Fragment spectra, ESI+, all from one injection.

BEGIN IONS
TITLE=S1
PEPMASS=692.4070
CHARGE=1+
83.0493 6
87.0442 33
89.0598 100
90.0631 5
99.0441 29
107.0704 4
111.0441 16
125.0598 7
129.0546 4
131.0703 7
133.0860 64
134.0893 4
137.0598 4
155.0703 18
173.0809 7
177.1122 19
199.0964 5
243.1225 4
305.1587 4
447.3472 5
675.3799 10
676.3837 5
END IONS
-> C30H62NO16+; most likely C30H58O16 as [M+NH4]+. No structure assigned. Eluted at 3.2 min.
Peak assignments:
  83.0493 C5H7O+
  87.0442 C4H7O2+
  89.0598 C4H9O2+
  99.0441 C5H7O2+
  111.0441 C6H7O2+
  125.0598 C7H9O2+
  131.0703 C6H11O3+
  133.0860 C6H13O3+
  155.0703 C8H11O3+
  173.0809 C8H13O4+
  177.1122 C8H17O4+
  199.0964 C10H15O4+
  447.3472 C28H47O4+
  675.3799 C30H59O16+ loss of NH3

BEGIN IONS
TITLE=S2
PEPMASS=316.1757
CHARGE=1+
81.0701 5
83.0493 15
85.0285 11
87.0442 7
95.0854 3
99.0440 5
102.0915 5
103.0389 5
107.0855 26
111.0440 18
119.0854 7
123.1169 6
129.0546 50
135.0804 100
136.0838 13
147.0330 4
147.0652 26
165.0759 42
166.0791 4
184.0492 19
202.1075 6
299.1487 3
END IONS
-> C15H26NO6+; most likely C15H22O6 as [M+NH4]+. No structure assigned. Eluted at 3.3 min.
Peak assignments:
  81.0701 C6H9+
  83.0493 C5H7O+
  85.0285 C4H5O2+
  87.0442 C4H7O2+
  99.0440 C5H7O2+
  103.0389 C4H7O3+
  107.0855 C8H11+
  111.0440 C6H7O2+
  119.0854 C9H11+
  129.0546 C6H9O3+
  135.0804 C9H11O+
  147.0652 C6H11O4+
  165.0759 C6H13O5+
  202.1075 C9H16NO4+

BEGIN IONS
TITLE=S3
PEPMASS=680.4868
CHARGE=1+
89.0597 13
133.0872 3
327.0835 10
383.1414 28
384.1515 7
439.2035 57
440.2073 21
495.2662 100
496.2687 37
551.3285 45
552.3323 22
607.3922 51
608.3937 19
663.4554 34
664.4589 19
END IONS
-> No annotation. Eluted at 3.7 min.

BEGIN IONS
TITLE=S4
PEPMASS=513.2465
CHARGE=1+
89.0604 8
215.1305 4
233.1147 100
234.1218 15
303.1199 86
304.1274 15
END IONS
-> No confident match or formula. Eluted at 3.8 min.

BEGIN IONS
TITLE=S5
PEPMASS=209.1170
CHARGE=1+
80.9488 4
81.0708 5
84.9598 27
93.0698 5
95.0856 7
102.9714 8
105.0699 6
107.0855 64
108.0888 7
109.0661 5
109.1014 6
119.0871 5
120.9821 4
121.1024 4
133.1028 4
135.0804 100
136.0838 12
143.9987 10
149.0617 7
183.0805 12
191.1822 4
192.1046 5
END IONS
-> Composition C12H17O3+; not identified further. Eluted at 3.9 min.
Peak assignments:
  81.0708 C6H9+
  93.0698 C7H9+
  95.0856 C7H11+
  105.0699 C8H9+
  107.0855 C8H11+
  109.1014 C8H13+
  135.0804 C9H11O+ loss of C3H6O2

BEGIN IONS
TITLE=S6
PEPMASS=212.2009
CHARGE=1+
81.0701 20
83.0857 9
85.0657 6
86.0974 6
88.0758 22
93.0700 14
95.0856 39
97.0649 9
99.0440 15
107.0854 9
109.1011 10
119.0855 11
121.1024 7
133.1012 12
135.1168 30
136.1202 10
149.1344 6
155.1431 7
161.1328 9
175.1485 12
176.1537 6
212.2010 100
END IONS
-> Composition C13H26NO+; not identified further. Eluted at 4.1 min.
Peak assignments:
  81.0701 C6H9+
  83.0857 C6H11+
  85.0657 C5H9O+
  86.0974 C5H12N+
  88.0758 C4H10NO+
  93.0700 C7H9+
  95.0856 C7H11+
  97.0649 C6H9O+
  107.0854 C8H11+
  109.1011 C8H13+
  155.1431 C10H19O+ loss of C3H7N
  212.2010 precursor

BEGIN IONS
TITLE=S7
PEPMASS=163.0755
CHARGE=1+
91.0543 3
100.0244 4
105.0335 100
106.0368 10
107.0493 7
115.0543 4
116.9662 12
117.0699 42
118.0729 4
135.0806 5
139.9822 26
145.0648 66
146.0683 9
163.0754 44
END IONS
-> Composition C10H11O2+; not identified further. Eluted at 4.1 min.
Peak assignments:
  105.0335 C7H5O+ loss of C3H6O
  107.0493 C7H7O+ loss of C3H4O
  115.0543 C9H7+ loss of CH4O2
  117.0699 C9H9+ loss of CH2O2
  135.0806 C9H11O+ loss of CO
  145.0648 C10H9O+ loss of H2O
  163.0754 precursor

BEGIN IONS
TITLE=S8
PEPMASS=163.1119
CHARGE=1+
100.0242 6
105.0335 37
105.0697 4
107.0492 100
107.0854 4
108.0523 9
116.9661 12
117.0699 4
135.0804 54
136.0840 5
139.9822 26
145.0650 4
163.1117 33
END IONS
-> Composition C11H15O+; not identified further. Eluted at 4.4 min.
Peak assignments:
  105.0335 C7H5O+ loss of C4H10
  107.0492 C7H7O+ loss of C4H8
  135.0804 C9H11O+ loss of C2H4
  163.1117 precursor
Possible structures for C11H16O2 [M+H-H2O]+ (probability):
  1-(4-ethoxyphenyl)propan-1-ol, CCOc1ccc(C(O)CC)cc1 (17%)
  not listed (83%)

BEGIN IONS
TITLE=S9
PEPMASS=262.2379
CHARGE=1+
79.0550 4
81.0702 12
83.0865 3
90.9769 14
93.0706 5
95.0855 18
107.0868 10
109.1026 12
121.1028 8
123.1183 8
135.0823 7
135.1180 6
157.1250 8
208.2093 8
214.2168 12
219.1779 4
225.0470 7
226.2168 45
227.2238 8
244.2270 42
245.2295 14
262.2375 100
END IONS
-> Composition C14H32NO3+; not identified further. Eluted at 4.4 min.
Peak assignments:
  79.0550 C6H7+
  81.0702 C6H9+
  83.0865 C6H11+
  93.0706 C7H9+
  95.0855 C7H11+
  214.2168 C13H28NO+ loss of CH4O2
  226.2168 C14H28NO+ loss of 2 H2O
  244.2270 C14H30NO2+ loss of H2O
  262.2375 precursor

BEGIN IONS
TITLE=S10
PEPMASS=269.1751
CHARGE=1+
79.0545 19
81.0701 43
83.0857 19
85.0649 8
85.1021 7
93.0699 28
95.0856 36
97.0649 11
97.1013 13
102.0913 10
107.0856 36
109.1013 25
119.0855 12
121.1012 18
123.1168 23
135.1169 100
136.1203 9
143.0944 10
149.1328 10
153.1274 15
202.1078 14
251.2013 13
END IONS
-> Composition C15H25O4+; not identified further. Eluted at 4.4 min.
Peak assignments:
  79.0545 C6H7+
  81.0701 C6H9+
  83.0857 C6H11+
  85.0649 C5H9O+
  85.1021 C6H13+
  93.0699 C7H9+
  95.0856 C7H11+
  97.0649 C6H9O+
  97.1013 C7H13+
  107.0856 C8H11+
  109.1013 C8H13+
  119.0855 C9H11+
  149.1328 C11H17+
  153.1274 C10H17O+

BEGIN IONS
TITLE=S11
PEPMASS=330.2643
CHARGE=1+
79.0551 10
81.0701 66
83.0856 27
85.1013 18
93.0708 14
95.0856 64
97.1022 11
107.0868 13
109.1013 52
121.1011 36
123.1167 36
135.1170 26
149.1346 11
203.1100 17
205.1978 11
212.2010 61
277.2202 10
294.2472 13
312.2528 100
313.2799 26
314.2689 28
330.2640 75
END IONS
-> Composition C18H36NO4+; not identified further. Eluted at 4.5 min.
Peak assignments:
  79.0551 C6H7+
  81.0701 C6H9+
  83.0856 C6H11+
  85.1013 C6H13+
  93.0708 C7H9+
  95.0856 C7H11+
  97.1022 C7H13+
  109.1013 C8H13+
  212.2010 C13H26NO+
  312.2528 C18H34NO3+ loss of H2O
  330.2640 precursor

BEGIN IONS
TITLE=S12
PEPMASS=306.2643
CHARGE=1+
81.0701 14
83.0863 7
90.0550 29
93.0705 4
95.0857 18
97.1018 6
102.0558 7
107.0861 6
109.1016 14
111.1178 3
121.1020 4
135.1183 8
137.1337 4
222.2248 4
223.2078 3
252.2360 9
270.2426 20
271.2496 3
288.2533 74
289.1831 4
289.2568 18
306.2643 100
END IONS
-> C16H36NO4+; most likely C16H35NO4 as [M+H]+. No structure assigned. Eluted at 4.6 min.
Peak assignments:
  81.0701 C6H9+
  83.0863 C6H11+
  90.0550 C3H8NO2+
  93.0705 C7H9+
  95.0857 C7H11+
  97.1018 C7H13+
  102.0558 C4H8NO2+
  107.0861 C8H11+
  109.1016 C8H13+
  111.1178 C8H15+
  270.2426 C16H32NO2+ loss of 2 H2O
  288.2533 C16H34NO3+ loss of H2O
  306.2643 precursor

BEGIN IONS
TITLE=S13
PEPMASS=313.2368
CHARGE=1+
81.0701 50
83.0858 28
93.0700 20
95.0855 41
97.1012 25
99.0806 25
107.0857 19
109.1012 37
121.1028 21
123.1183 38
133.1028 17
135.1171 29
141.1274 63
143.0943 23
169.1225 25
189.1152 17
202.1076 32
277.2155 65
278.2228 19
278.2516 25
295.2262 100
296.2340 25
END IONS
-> Level 4: C18H32O4 | [M+H]+. Eluted at 4.6 min.
Peak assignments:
  81.0701 C6H9+
  83.0858 C6H11+
  93.0700 C7H9+
  95.0855 C7H11+
  97.1012 C7H13+
  99.0806 C6H11O+
  107.0857 C8H11+
  109.1012 C8H13+
  141.1274 C9H17O+
  169.1225 C10H17O2+
  277.2155 C18H29O2+ loss of 2 H2O
  278.2228 C18H30O2+•
  295.2262 C18H31O3+ loss of H2O

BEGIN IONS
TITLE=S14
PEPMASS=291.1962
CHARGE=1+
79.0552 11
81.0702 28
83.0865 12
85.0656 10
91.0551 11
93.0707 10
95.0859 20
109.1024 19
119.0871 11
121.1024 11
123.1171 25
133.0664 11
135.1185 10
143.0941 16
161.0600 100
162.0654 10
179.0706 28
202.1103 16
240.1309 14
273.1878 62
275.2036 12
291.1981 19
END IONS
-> Composition C18H27O3+; not identified further. Eluted at 4.7 min.
Peak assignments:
  79.0552 C6H7+
  81.0702 C6H9+
  83.0865 C6H11+
  85.0656 C5H9O+
  91.0551 C7H7+
  93.0707 C7H9+
  95.0859 C7H11+
  161.0600 C10H9O2+
  179.0706 C10H11O3+
  291.1981 precursor
Possible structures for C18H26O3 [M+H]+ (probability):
  Octinoxate, CCCCC(CC)COC(=O)C=Cc1ccc(OC)cc1 (10%)
  not listed (90%)

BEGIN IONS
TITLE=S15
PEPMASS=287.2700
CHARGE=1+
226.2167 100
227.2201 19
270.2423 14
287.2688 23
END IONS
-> C16H35N2O2+; most likely C16H34N2O2 as [M+H]+. No structure assigned. Eluted at 4.7 min.
Peak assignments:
  226.2167 C14H28NO+ loss of C2H7NO
  270.2423 C16H32NO2+ loss of NH3
  287.2688 precursor
Possible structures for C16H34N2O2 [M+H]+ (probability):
  N-[2-(2-hydroxyethylamino)ethyl]dodecanamide, CCCCCCCCCCCC(=O)NCCNCCO (47%)
  N-(2-aminoethyl)-N-(2-hydroxyethyl)dodecanamide, CCCCCCCCCCCC(=O)N(CCN)CCO (5%)
  not listed (48%)

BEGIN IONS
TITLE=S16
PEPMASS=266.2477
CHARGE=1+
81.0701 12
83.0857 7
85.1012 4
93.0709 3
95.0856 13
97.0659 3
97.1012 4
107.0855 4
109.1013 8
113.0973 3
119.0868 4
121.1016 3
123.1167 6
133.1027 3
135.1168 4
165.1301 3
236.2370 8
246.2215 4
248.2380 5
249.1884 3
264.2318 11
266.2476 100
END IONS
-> Tentative composition C17H32NO+. Eluted at 4.7 min.
Peak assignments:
  81.0701 C6H9+
  83.0857 C6H11+
  85.1012 C6H13+
  93.0709 C7H9+
  95.0856 C7H11+
  97.1012 C7H13+
  107.0855 C8H11+
  109.1013 C8H13+
  236.2370 C16H30N+ loss of CH2O
  248.2380 C17H30N+ loss of H2O
  266.2476 precursor

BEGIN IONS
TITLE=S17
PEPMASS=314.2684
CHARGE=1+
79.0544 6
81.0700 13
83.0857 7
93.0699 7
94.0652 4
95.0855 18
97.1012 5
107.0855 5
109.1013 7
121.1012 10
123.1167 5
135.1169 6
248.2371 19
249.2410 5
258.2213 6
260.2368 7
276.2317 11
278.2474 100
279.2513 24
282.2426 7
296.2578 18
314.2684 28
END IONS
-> Composition C18H36NO3+; not identified further. Eluted at 4.8 min.
Peak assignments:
  79.0544 C6H7+
  81.0700 C6H9+
  83.0857 C6H11+
  93.0699 C7H9+
  94.0652 C6H8N+
  95.0855 C7H11+
  97.1012 C7H13+
  107.0855 C8H11+
  109.1013 C8H13+
  248.2371 C17H30N+ loss of CH6O3
  260.2368 C18H30N+ loss of 3 H2O
  278.2474 C18H32NO+ loss of 2 H2O
  282.2426 C17H32NO2+ loss of CH4O
  296.2578 C18H34NO2+ loss of H2O
  314.2684 precursor

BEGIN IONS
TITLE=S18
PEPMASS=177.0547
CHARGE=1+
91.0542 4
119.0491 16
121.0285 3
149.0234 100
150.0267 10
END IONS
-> Composition C10H9O3+; not identified further. Eluted at 4.8 min.
Peak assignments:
  91.0542 C7H7+ loss of C3H2O3
  119.0491 C8H7O+ loss of C2H2O2
  149.0234 C8H5O3+ loss of C2H4

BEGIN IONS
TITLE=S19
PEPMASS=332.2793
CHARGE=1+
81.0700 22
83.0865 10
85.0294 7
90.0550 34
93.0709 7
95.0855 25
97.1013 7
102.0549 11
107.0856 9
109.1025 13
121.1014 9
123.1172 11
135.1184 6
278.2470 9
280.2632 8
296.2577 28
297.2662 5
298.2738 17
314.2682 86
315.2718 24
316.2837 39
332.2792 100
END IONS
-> Composition C18H38NO4+; not identified further. Eluted at 4.8 min.
Peak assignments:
  81.0700 C6H9+
  83.0865 C6H11+
  85.0294 C4H5O2+
  90.0550 C3H8NO2+
  95.0855 C7H11+
  97.1013 C7H13+
  102.0549 C4H8NO2+
  107.0856 C8H11+
  278.2470 C18H32NO+ loss of 3 H2O
  296.2577 C18H34NO2+ loss of 2 H2O
  314.2682 C18H36NO3+ loss of H2O
  332.2792 precursor

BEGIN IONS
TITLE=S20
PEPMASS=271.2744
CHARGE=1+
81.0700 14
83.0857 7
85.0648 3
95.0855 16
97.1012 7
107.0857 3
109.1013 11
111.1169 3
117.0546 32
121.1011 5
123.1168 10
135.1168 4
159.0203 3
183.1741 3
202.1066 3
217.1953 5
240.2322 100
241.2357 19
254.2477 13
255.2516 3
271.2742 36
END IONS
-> C16H35N2O+; most likely C16H34N2O as [M+H]+. No structure assigned. Eluted at 4.9 min.
Peak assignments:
  81.0700 C6H9+
  83.0857 C6H11+
  95.0855 C7H11+
  97.1012 C7H13+
  109.1013 C8H13+
  240.2322 C15H30NO+ loss of CH5N
  254.2477 C16H32NO+ loss of NH3
  271.2742 precursor
Possible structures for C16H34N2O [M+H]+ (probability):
  N-[3-(methylamino)propyl]dodecanamide, CCCCCCCCCCCC(=O)NCCCNC (25%)
  not listed (75%)

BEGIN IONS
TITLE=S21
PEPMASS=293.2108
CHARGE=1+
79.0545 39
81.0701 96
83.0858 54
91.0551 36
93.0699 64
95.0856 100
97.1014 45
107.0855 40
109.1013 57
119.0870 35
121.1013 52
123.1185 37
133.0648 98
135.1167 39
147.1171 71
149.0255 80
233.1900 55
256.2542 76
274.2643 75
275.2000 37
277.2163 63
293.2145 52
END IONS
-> Composition C18H29O3+; not identified further. Eluted at 5.0 min.
Peak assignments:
  79.0545 C6H7+
  81.0701 C6H9+
  83.0858 C6H11+
  91.0551 C7H7+
  93.0699 C7H9+
  95.0856 C7H11+
  97.1014 C7H13+
  107.0855 C8H11+
  109.1013 C8H13+
  133.0648 C9H9O+
  147.1171 C11H15+
  233.1900 C16H25O+ loss of C2H4O2
  275.2000 C18H27O2+ loss of H2O
  293.2145 precursor

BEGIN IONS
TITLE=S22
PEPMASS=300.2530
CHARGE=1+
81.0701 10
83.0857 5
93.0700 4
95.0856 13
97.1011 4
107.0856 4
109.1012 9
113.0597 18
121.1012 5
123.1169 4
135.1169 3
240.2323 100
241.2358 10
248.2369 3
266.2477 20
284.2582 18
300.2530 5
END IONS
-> Composition C17H34NO3+; not identified further. Eluted at 5.0 min.
Peak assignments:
  81.0701 C6H9+
  83.0857 C6H11+
  93.0700 C7H9+
  95.0856 C7H11+
  107.0856 C8H11+
  109.1012 C8H13+
  113.0597 C6H9O2+
  240.2323 C15H30NO+ loss of C2H4O2
  300.2530 precursor

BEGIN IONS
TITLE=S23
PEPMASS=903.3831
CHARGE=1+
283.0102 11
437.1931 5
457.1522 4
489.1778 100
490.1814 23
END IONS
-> Unassigned. Eluted at 5.0 min.

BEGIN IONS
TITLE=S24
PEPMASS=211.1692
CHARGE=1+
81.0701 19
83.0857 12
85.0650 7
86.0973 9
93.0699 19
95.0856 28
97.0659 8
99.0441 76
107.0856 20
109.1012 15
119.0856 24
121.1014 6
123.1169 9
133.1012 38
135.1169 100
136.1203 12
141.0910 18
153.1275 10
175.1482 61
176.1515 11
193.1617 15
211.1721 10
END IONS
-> C13H23O2+; most likely C13H22O2 as [M+H]+. No structure assigned. Eluted at 5.0 min.
Peak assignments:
  81.0701 C6H9+
  83.0857 C6H11+
  85.0650 C5H9O+
  93.0699 C7H9+
  95.0856 C7H11+
  99.0441 C5H7O2+
  107.0856 C8H11+
  109.1012 C8H13+
  133.1012 C10H13+ loss of C3H10O2
  141.0910 C8H13O2+ loss of C5H10
  153.1275 C10H17O+ loss of C3H6O
  175.1482 C13H19+ loss of 2 H2O

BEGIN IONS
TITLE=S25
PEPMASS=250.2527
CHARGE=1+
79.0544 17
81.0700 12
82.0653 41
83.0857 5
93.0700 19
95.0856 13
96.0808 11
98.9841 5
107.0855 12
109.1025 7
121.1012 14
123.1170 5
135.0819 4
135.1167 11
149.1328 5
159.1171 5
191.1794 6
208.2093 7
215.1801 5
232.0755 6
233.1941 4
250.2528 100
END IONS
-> Composition C17H32N+; not identified further. Eluted at 5.1 min.
Peak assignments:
  79.0544 C6H7+
  81.0700 C6H9+
  82.0653 C5H8N+
  83.0857 C6H11+
  93.0700 C7H9+
  95.0856 C7H11+
  96.0808 C6H10N+
  107.0855 C8H11+
  149.1328 C11H17+
  191.1794 C14H23+ loss of C3H9N
  250.2528 precursor

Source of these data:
Organisms in the study include: Homo sapiens, Propionibacterium acnes
Mass spectrometer: Q Exactive
Preparation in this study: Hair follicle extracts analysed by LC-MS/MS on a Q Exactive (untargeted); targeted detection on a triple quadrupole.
Dataset: hair follicles propimycin detection
Tags: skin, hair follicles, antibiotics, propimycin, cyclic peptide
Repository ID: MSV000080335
